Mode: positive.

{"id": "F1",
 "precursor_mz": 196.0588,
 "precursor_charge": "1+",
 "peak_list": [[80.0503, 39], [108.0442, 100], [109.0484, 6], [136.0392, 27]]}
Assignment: Ion formula C9H10NO4+; adduct and structure open. Class: Benzene and substituted derivatives. Retention time: 2.9 min.
Peak assignments: 80.0503: C5H6N+ (C4H4O4 lost) | 108.0442: C6H6NO+ (C3H4O3 lost) | 136.0392: C7H6NO2+ (C2H4O2 lost)

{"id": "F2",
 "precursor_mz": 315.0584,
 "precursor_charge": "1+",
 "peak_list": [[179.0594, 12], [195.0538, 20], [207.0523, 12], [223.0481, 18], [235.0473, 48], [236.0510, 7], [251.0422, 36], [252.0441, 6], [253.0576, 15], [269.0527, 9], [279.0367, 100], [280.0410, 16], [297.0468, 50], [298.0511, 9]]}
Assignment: Ion C15H11N2O6+, likely [M+H]+ of C15H10N2O6; structure open. Retention time: 2.9 min.
Peak assignments: 179.0594: C12H7N2+ (C3H4O6 lost) | 195.0538: C12H7N2O+ (C3H4O5 lost) | 223.0481: C13H7N2O2+ (C2H4O4 lost) | 253.0576: C14H9N2O3+ (CH2O3 lost) | 269.0527: C14H9N2O4+ (CH2O2 lost) | 297.0468: C15H9N2O5+ (H2O lost)

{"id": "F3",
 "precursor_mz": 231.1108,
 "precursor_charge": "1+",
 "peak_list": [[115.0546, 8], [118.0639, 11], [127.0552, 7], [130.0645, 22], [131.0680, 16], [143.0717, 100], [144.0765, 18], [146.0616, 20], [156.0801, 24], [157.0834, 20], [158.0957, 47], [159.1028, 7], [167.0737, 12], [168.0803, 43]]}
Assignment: [M+H]+ of C13H14N2O2. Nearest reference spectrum Tetrahydroharman-3-carboxylic acid, CC1NC(C(=O)O)Cc2c1[nH]c1ccccc21; the fit is partial, so an isomer is as likely. Belongs to Alkaloids and derivatives / Harmala alkaloids. Retention time: 2.9 min.
Peak assignments: 115.0546: C9H7+ (C4H8N2O2 lost) | 118.0639: C8H8N+ (C5H7NO2 lost) | 130.0645: C9H8N+ (C4H7NO2 lost) | 156.0801: C11H10N+ (C2H5NO2 lost) | 158.0957: C11H12N+ (C2H3NO2 lost) | 168.0803: C12H10N+ (CH5NO2 lost)

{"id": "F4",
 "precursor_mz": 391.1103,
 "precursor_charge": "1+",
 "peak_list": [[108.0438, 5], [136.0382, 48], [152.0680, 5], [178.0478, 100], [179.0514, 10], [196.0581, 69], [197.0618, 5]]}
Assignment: Ion formula C18H19N2O8+; adduct and structure open. Class: Benzene and substituted derivatives. Retention time: 3.0 min.
Peak assignments: 108.0438: C6H6NO+ | 136.0382: C7H6NO2+ | 178.0478: C9H8NO3+ | 196.0581: C9H10NO4+ (C9H9NO4 lost)

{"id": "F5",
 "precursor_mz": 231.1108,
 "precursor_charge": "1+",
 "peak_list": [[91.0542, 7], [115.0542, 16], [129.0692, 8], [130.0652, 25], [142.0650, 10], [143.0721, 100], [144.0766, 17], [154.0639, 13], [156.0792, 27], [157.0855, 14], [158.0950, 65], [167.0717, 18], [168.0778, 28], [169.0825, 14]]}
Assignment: [M+H]+, C13H14N2O2, CC1NC(C(=O)O)Cc2c1[nH]c1ccccc21, Tetrahydroharman-3-carboxylic acid [level 2]. Retention time: 3.0 min.
Peak assignments: 91.0542: C7H7+ (C6H8N2O2 lost) | 115.0542: C9H7+ (C4H8N2O2 lost) | 129.0692: C10H9+ (C3H6N2O2 lost) | 130.0652: C9H8N+ indolylmethyl (quinolinium) | 142.0650: C10H8N+ (C3H7NO2 lost) | 154.0639: C11H8N+ (C2H7NO2 lost) | 156.0792: C11H10N+ (C2H5NO2 lost) | 158.0950: C11H12N+ (C2H3NO2 lost)

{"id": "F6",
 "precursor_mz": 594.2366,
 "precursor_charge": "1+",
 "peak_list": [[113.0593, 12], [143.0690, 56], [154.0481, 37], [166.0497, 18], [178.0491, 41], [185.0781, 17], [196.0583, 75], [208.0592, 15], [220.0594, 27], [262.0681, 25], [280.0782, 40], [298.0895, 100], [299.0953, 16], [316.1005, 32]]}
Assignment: Ion formula C25H40NO15+; adduct and structure open. Class: Benzene and substituted derivatives. Retention time: 3.1 min.
Peak assignments: 113.0593: C6H9O2+ | 143.0690: C7H11O3+ | 154.0481: C7H8NO3+ | 166.0497: C8H8NO3+ | 178.0491: C9H8NO3+ | 196.0583: C9H10NO4+ | 208.0592: C10H10NO4+ | 220.0594: C11H10NO4+ | 262.0681: C13H12NO5+ | 280.0782: C13H14NO6+ | 298.0895: C13H16NO7+ | 316.1005: C13H18NO8+

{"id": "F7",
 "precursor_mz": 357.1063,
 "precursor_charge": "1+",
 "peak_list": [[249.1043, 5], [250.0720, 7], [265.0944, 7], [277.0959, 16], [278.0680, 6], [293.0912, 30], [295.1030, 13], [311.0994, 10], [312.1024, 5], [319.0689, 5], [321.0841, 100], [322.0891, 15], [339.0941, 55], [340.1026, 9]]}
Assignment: Ion C18H17N2O6+, likely [M+H]+ of C18H16N2O6; structure open. Retention time: 3.2 min.
Possible structures for C18H16N2O6 [M+H]+ (probability): 6% minocromil, CCCc1c2nc(C(=O)O)cc(NC)c2cc2c(=O)cc(C(=O)O)oc12 | 3% CC1(C)C=Cc2cc(-c3c(C(=O)O)c(N)[nH]c(=O)c3C(=O)O)ccc2O1 | 3% CCCCc1cc2c(=O)cc(C(=O)O)[nH]c2c2c(=O)cc(C(=O)O)[nH]c12 | 88% none of these
Peak assignments: 265.0944: C16H13N2O2+ (C2H4O4 lost) | 277.0959: C17H13N2O2+ (CH4O4 lost) | 293.0912: C17H13N2O3+ (CH2O2 + H2O lost) | 311.0994: C17H15N2O4+ (CH2O2 lost) | 321.0841: C18H13N2O4+ (2 H2O lost) | 339.0941: C18H15N2O5+ (H2O lost)

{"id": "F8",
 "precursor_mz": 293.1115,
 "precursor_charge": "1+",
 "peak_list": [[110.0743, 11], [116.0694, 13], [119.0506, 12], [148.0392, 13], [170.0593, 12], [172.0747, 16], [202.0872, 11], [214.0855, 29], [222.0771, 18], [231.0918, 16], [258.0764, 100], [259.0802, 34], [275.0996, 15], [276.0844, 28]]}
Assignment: Tentative composition C14H17N2O5+. Retention time: 3.3 min.
Peak assignments: 116.0694: C5H10NO2+ (C9H7NO3 lost) | 148.0392: C8H6NO2+ (C6H11NO3 lost) | 170.0593: C11H8NO+ (C3H9NO4 lost) | 172.0747: C11H10NO+ (C3H7NO4 lost) | 214.0855: C13H12NO2+ (CH5NO3 lost) | 258.0764: C14H12NO4+ (H2O + NH3 lost) | 275.0996: C14H15N2O4+ (H2O lost) | 276.0844: C14H14NO5+ (NH3 lost)

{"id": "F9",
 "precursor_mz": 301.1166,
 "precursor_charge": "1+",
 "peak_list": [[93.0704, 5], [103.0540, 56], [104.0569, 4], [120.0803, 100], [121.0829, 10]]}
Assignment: Ion C16H17N2O4+, likely [M+H]+ of C16H16N2O4; structure open. Class: Carboxylic acids and derivatives. Retention time: 3.5 min.
Possible structures for C16H16N2O4 [M+H]+ (probability): 23% NC(Cc1ccccc1)C(=O)Nc1ccc(O)c(C(=O)O)c1 (in silico) | 77% none of these
Peak assignments: 93.0704: C7H9+ | 103.0540: C8H7+ (C8H10N2O4 lost) | 120.0803: C8H10N+ (C8H7NO4 lost)

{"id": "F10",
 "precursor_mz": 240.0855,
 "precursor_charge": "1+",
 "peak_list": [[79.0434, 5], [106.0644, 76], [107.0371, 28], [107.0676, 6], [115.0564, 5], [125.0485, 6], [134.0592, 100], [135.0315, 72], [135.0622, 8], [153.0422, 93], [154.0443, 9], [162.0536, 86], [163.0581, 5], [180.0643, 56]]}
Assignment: Ion C11H14NO5+, likely [M+H]+ of C11H13NO5; structure open. Class: Carboxylic acids and derivatives. Retention time: 3.5 min.
Peak assignments: 106.0644: C7H8N+ (C4H6O5 lost) | 134.0592: C8H8NO+ (C3H6O4 lost) | 162.0536: C9H8NO2+ (C2H6O3 lost) | 180.0643: C9H10NO3+ (C2H4O2 lost)

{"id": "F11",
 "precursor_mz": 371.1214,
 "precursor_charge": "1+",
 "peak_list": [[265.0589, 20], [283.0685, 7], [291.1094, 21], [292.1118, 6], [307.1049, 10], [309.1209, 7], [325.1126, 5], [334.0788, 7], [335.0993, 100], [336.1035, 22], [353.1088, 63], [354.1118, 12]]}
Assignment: Ion formula C19H19N2O6+; adduct and structure open. Retention time: 3.6 min.
Peak assignments: 265.0589: C15H9N2O3+ (C4H10O3 lost) | 283.0685: C15H11N2O4+ (C4H8O2 lost) | 291.1094: C18H15N2O2+ (CH4O4 lost) | 307.1049: C18H15N2O3+ (CH2O2 + H2O lost) | 309.1209: C18H17N2O3+ (CH2O3 lost) | 335.0993: C19H15N2O4+ (2 H2O lost) | 353.1088: C19H17N2O5+ (H2O lost)

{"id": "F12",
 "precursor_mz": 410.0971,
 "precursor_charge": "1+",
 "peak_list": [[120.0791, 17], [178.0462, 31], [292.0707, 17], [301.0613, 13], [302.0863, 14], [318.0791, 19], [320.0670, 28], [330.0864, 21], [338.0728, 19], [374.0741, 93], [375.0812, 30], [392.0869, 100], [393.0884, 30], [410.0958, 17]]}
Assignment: Ion C20H16N3O7+, likely [M+H]+ of C20H15N3O7; structure open. Retention time: 3.6 min.
Peak assignments: 120.0791: C8H10N+ | 292.0707: C16H10N3O3+ (C4H6O4 lost) | 320.0670: C17H10N3O4+ (C3H6O3 lost) | 330.0864: C19H12N3O3+ (CH4O4 lost) | 338.0728: C17H12N3O5+ (C3H4O2 lost) | 374.0741: C20H12N3O5+ (2 H2O lost) | 392.0869: C20H14N3O6+ (H2O lost) | 410.0958: precursor

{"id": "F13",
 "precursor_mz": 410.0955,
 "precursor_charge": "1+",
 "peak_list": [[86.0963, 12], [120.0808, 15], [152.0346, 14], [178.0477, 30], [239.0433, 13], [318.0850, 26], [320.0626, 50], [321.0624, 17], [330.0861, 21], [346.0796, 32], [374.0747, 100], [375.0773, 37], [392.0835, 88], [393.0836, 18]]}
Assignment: Ion C20H16N3O7+, likely [M+H]+ of C20H15N3O7; structure open. Retention time: 3.6 min.
Peak assignments: 120.0808: C8H10N+ | 152.0346: C7H6NO3+ | 178.0477: C9H8NO3+ | 239.0433: C13H7N2O3+ (C7H9NO4 lost) | 318.0850: C18H12N3O3+ (C2H4O4 lost) | 330.0861: C19H12N3O3+ (CH4O4 lost) | 346.0796: C19H12N3O4+ (CH2O2 + H2O lost) | 374.0747: C20H12N3O5+ (2 H2O lost) | 392.0835: C20H14N3O6+ (H2O lost)

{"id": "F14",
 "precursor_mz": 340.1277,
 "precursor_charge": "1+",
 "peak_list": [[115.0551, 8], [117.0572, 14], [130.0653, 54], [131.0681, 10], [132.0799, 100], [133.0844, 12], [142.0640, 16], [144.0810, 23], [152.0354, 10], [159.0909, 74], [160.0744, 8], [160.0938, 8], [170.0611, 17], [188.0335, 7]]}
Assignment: Ion C18H18N3O4+, likely [M+H]+ of C18H17N3O4; structure open. Retention time: 3.6 min.
Possible structures for C18H17N3O4 [M+H]+ (probability): 22% NC(Cc1c[nH]c2ccccc12)C(=O)Nc1ccc(O)c(C(=O)O)c1 (in silico) | 78% none of these
Peak assignments: 130.0653: C9H8N+ | 132.0799: C9H10N+ | 142.0640: C10H8N+ (C8H10N2O4 lost) | 144.0810: C10H10N+ (C8H8N2O4 lost) | 159.0909: C10H11N2+ (C8H7NO4 lost) | 160.0744: C10H10NO+ (C8H8N2O3 lost) | 188.0335: C10H6NO3+ (C8H12N2O lost)

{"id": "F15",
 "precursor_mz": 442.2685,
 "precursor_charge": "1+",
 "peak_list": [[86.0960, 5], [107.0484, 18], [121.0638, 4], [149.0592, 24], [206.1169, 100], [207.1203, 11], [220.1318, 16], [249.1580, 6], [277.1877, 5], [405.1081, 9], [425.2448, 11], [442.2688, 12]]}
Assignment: Ion C25H36N3O4+, likely [M+H]+ of C25H35N3O4; structure open. Retention time: 3.7 min.
Possible structures for C25H35N3O4 [M+H]+ (probability): 14% O=C(CCc1ccccc1O)NCCCCNCCCNC(=O)CCc1ccccc1O (in silico) | 86% none of these
Peak assignments: 86.0960: C5H12N+ | 107.0484: C7H7O+ | 121.0638: C8H9O+ | 149.0592: C9H9O2+ | 206.1169: C12H16NO2+ | 220.1318: C13H18NO2+ | 249.1580: C14H21N2O2+ (C11H15NO2 lost) | 277.1877: C16H25N2O2+ (C9H11NO2 lost) | 425.2448: C25H33N2O4+ (NH3 lost) | 442.2688: precursor

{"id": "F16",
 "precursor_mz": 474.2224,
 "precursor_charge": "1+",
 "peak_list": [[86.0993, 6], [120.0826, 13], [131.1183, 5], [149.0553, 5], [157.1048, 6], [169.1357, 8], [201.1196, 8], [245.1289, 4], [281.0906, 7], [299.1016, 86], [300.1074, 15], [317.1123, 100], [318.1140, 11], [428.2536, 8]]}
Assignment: Ion formula C24H32N3O7+; adduct and structure open. Retention time: 3.7 min.
Peak assignments: 131.1183: C6H15N2O+ | 149.0553: C4H9N2O4+ | 245.1289: C14H17N2O2+ | 281.0906: C16H13N2O3+ (C8H19NO4 lost) | 299.1016: C16H15N2O4+ (C8H17NO3 lost) | 317.1123: C16H17N2O5+ (C8H15NO2 lost)

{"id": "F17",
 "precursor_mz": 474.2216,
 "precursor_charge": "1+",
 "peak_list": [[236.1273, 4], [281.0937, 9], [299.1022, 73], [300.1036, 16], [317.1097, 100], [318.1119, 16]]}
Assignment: Ion formula C24H32N3O7+; adduct and structure open. Retention time: 3.7 min.
Peak assignments: 236.1273: C13H18NO3+ | 281.0937: C21H13O+ (C3H19N3O6 lost) | 299.1022: C16H15N2O4+ (C8H17NO3 lost) | 317.1097: C16H17N2O5+ (C8H15NO2 lost)

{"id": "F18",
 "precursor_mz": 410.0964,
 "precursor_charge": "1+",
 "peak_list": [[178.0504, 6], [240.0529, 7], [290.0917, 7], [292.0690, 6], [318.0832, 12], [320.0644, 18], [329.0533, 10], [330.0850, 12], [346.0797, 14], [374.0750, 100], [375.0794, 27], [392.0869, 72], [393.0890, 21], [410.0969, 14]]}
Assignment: Ion C20H16N3O7+, likely [M+H]+ of C20H15N3O7; structure open. Retention time: 3.7 min.
Peak assignments: 178.0504: C9H8NO3+ | 290.0917: C17H12N3O2+ (C3H4O5 lost) | 292.0690: C16H10N3O3+ (C4H6O4 lost) | 320.0644: C17H10N3O4+ (C3H6O3 lost) | 330.0850: C19H12N3O3+ (CH4O4 lost) | 346.0797: C19H12N3O4+ (CH2O2 + H2O lost) | 374.0750: C20H12N3O5+ (2 H2O lost) | 392.0869: C20H14N3O6+ (H2O lost) | 410.0969: precursor

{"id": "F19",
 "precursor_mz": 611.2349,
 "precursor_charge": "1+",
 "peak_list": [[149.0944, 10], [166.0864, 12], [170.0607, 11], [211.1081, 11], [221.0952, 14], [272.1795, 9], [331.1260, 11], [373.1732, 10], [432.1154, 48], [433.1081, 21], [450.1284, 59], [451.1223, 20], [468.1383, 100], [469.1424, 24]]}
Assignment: Best formula C33H33F3N2O6 as [M+H]+; not identified further. Retention time: 3.7 min.
Peak assignments: 149.0944: C10H13O+ | 433.1081: C25H18FO6+ (C8H16F2N2 lost) | 451.1223: C25H18F3N2O3+ (C8H16O3 lost) | 468.1383: C26H21F3NO4+ (C7H13NO2 lost)

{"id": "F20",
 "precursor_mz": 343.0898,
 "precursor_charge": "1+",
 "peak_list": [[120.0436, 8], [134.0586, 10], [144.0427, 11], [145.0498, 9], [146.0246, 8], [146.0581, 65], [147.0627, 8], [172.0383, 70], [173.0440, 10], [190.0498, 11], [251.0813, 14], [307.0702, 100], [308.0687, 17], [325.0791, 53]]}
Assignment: Ion C17H15N2O6+, likely [M+H]+ of C17H14N2O6; structure open. Retention time: 3.7 min.
Peak assignments: 120.0436: C7H6NO+ | 134.0586: C8H8NO+ | 144.0427: C9H6NO+ (C8H9NO5 lost) | 145.0498: C6H9O4+ (C11H6N2O2 lost) | 146.0581: C9H8NO+ (C8H7NO5 lost) | 172.0383: C10H6NO2+ (C7H9NO4 lost) | 190.0498: C10H8NO3+ (C7H7NO3 lost) | 251.0813: C15H11N2O2+ (C2H4O4 lost) | 307.0702: C17H11N2O4+ (2 H2O lost) | 325.0791: C17H13N2O5+ (H2O lost)

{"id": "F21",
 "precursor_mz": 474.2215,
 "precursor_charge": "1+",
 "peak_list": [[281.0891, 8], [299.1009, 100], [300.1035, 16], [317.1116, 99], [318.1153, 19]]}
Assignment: Ion formula C24H32N3O7+; adduct and structure open. Retention time: 3.8 min.
Peak assignments: 281.0891: C16H13N2O3+ (C8H19NO4 lost) | 299.1009: C16H15N2O4+ (C8H17NO3 lost) | 317.1116: C16H17N2O5+ (C8H15NO2 lost)

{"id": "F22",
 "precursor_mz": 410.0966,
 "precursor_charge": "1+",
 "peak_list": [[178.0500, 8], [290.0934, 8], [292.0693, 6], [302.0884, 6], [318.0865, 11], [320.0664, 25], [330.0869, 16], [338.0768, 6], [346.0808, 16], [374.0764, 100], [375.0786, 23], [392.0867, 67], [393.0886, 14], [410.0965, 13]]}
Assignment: Ion C20H16N3O7+, likely [M+H]+ of C20H15N3O7; structure open. Retention time: 3.8 min.
Peak assignments: 178.0500: C9H8NO3+ | 292.0693: C16H10N3O3+ (C4H6O4 lost) | 318.0865: C18H12N3O3+ (C2H4O4 lost) | 320.0664: C17H10N3O4+ (C3H6O3 lost) | 330.0869: C19H12N3O3+ (CH4O4 lost) | 338.0768: C17H12N3O5+ (C3H4O2 lost) | 346.0808: C19H12N3O4+ (CH2O2 + H2O lost) | 374.0764: C20H12N3O5+ (2 H2O lost) | 392.0867: C20H14N3O6+ (H2O lost) | 410.0965: precursor

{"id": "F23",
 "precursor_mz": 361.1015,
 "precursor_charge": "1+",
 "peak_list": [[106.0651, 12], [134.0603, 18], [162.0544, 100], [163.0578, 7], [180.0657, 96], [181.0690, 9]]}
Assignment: Ion C17H17N2O7+, likely [M+H]+ of C17H16N2O7; structure open. Retention time: 3.8 min.
Peak assignments: 106.0651: C7H8N+ | 134.0603: C8H8NO+ | 162.0544: C9H8NO2+ (C8H9NO5 lost) | 180.0657: C9H10NO3+ (C8H7NO4 lost)

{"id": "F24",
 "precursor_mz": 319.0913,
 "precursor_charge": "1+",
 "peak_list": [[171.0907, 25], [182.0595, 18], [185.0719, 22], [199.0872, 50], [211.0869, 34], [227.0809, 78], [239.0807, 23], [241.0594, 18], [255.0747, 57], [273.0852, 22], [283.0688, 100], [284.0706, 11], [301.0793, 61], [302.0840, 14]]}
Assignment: Ion C15H15N2O6+, likely [M+H]+ of C15H14N2O6; structure open. Retention time: 3.8 min.
Peak assignments: 171.0907: C11H11N2+ (C4H4O6 lost) | 182.0595: C12H8NO+ (C3H7NO5 lost) | 199.0872: C12H11N2O+ (C3H4O5 lost) | 211.0869: C13H11N2O+ (C2H4O5 lost) | 227.0809: C13H11N2O2+ (C2H4O4 lost) | 239.0807: C14H11N2O2+ (CH4O4 lost) | 241.0594: C13H9N2O3+ (C2H6O3 lost) | 255.0747: C14H11N2O3+ (CH2O2 + H2O lost) | 273.0852: C14H13N2O4+ (CH2O2 lost) | 283.0688: C15H11N2O4+ (2 H2O lost) | 301.0793: C15H13N2O5+ (H2O lost)

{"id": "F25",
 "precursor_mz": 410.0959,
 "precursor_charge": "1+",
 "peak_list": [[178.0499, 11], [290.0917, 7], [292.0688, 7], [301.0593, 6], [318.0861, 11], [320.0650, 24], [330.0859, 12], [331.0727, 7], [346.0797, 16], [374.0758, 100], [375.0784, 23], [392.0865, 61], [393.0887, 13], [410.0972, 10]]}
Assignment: Ion C20H16N3O7+, likely [M+H]+ of C20H15N3O7; structure open. Retention time: 3.8 min.
Peak assignments: 178.0499: C9H8NO3+ | 290.0917: C17H12N3O2+ (C3H4O5 lost) | 292.0688: C16H10N3O3+ (C4H6O4 lost) | 318.0861: C18H12N3O3+ (C2H4O4 lost) | 320.0650: C17H10N3O4+ (C3H6O3 lost) | 330.0859: C19H12N3O3+ (CH4O4 lost) | 331.0727: C19H11N2O4+ (CH5NO3 lost) | 346.0797: C19H12N3O4+ (CH2O2 + H2O lost) | 374.0758: C20H12N3O5+ (2 H2O lost) | 392.0865: C20H14N3O6+ (H2O lost) | 410.0972: precursor

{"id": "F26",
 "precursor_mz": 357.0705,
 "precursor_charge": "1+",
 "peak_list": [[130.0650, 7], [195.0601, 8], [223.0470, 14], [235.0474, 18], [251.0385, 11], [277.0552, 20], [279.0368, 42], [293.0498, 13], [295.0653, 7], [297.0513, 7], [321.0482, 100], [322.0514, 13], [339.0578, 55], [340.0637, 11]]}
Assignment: Ion C17H13N2O7+, likely [M+H]+ of C17H12N2O7; structure open. Retention time: 3.8 min.
Peak assignments: 130.0650: C9H8N+ | 297.0513: C15H9N2O5+ (C2H4O2 lost) | 321.0482: C17H9N2O5+ (2 H2O lost) | 339.0578: C17H11N2O6+ (H2O lost)

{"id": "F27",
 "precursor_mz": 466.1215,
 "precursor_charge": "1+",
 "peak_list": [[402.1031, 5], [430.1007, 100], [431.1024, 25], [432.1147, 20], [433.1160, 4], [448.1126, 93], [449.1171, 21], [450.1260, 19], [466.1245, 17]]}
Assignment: Formula only (level 4): C22H14F3N7O2, [M+H]+. Retention time: 3.9 min.
Peak assignments: 430.1007: C22H11F3N7+ (2 H2O lost) | 448.1126: C22H13F3N7O+ (H2O lost) | 466.1245: precursor

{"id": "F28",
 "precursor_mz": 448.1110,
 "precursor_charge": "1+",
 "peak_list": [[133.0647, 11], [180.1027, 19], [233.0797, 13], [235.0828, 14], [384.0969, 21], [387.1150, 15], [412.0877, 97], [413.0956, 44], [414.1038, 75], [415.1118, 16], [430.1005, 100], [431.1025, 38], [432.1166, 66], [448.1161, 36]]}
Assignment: Level 4: C17H15F2N9O2S | [M+H]+. Retention time: 4.1 min.
Peak assignments: 387.1150: C16H16FN8OS+ (CFNO lost) | 412.0877: C17H12F2N9S+ (2 H2O lost) | 430.1005: C17H14F2N9OS+ (H2O lost)

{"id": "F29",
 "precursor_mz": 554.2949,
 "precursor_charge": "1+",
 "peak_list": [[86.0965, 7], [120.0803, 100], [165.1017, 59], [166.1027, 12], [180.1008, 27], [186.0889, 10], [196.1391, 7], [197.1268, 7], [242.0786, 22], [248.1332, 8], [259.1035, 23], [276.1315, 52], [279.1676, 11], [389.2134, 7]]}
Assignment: Ion C29H40N5O6+, likely [M+H]+ of C29H39N5O6; structure open. Class: Polypeptides. Retention time: 4.3 min.
Possible structures for C29H39N5O6 [M+H]+ (probability): 11% CC(C)CC(NC(=O)C(CCC(N)=O)NC(=O)C(N)Cc1ccccc1)C(=O)NC(Cc1ccccc1)C(=O)O (in silico) | 6% CCC(C)C(NC(=O)C(CCC(N)=O)NC(=O)C(N)Cc1ccccc1)C(=O)NC(Cc1ccccc1)C(=O)O (in silico) | 83% none of these
Peak assignments: 86.0965: C5H12N+ | 120.0803: C8H10N+ | 165.1017: C9H13N2O+ | 180.1008: C10H14NO2+ | 196.1391: C5H18N5O3+ | 197.1268: C10H17N2O2+ | 248.1332: C8H18N5O4+ | 259.1035: C9H15N4O5+ | 276.1315: C14H18N3O3+ | 279.1676: C15H23N2O3+ | 389.2134: C20H29N4O4+ (C9H11NO2 lost)

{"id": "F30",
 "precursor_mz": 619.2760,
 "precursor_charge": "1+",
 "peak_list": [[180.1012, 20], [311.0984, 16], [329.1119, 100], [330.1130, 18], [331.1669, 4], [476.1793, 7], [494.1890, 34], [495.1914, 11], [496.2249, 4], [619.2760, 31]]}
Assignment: Ion C33H39N4O8+, likely [M+H]+ of C33H38N4O8; structure open. Class: Tetrapyrroles and derivatives. Retention time: 4.6 min.
Peak assignments: 180.1012: C10H14NO2+ | 329.1119: C17H17N2O5+ | 331.1669: C23H23O2+ | 494.1890: C26H28N3O7+ (C7H11NO lost) | 496.2249: C30H30N3O4+ (C3H9NO4 lost) | 619.2760: precursor

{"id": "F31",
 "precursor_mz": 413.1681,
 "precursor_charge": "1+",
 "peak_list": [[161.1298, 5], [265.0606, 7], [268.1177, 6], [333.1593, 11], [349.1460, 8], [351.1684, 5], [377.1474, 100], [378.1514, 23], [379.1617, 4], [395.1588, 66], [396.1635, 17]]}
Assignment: Ion C22H25N2O6+, likely [M+H]+ of C22H24N2O6; structure open. Retention time: 4.6 min.
Peak assignments: 265.0606: C15H9N2O3+ (C7H16O3 lost) | 268.1177: C13H18NO5+ (C9H7NO lost) | 333.1593: C21H21N2O2+ (CH4O4 lost) | 351.1684: C21H23N2O3+ (CH2O3 lost) | 377.1474: C22H21N2O4+ (2 H2O lost) | 395.1588: C22H23N2O5+ (H2O lost)

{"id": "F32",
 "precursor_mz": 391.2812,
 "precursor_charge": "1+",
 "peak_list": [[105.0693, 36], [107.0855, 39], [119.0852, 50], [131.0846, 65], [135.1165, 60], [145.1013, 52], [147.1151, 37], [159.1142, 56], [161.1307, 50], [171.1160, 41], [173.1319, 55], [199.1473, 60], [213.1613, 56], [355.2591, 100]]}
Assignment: Ion formula C24H39O4+; adduct and structure open. Class: Steroids and steroid derivatives. Retention time: 4.7 min.
Peak assignments: 105.0693: C8H9+ | 107.0855: C8H11+ | 119.0852: C9H11+ | 131.0846: C10H11+ | 135.1165: C10H15+ | 145.1013: C11H13+ | 147.1151: C11H15+ | 161.1307: C12H17+ | 171.1160: C13H15+ | 173.1319: C13H17+ | 199.1473: C15H19+ (C9H20O4 lost) | 213.1613: C16H21+ (C8H18O4 lost) | 355.2591: C24H35O2+ (2 H2O lost)

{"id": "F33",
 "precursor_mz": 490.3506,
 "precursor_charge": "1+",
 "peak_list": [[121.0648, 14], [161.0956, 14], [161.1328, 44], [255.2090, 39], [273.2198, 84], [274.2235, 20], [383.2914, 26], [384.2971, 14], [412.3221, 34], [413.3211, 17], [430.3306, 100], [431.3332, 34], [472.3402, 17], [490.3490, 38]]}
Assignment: Ion formula C29H48NO5+; adduct and structure open. Class: Steroids and steroid derivatives. Retention time: 4.9 min.
Peak assignments: 121.0648: C8H9O+ | 161.0956: C11H13O+ | 161.1328: C12H17+ | 255.2090: C19H27+ | 273.2198: C19H29O+ | 383.2914: C26H39O2+ (C3H9NO3 lost) | 412.3221: C27H42NO2+ (C2H6O3 lost) | 413.3211: C24H45O5+ (C5H3N lost) | 430.3306: C27H44NO3+ (C2H4O2 lost) | 472.3402: C29H46NO4+ (H2O lost) | 490.3490: precursor

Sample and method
Instrument: maXis
Study design: Fecal sample LC-MS/MS data from patients with varying inflammatory bowel disease severity.
Run type: blank
Project: IBD Severity
Tags: IBD
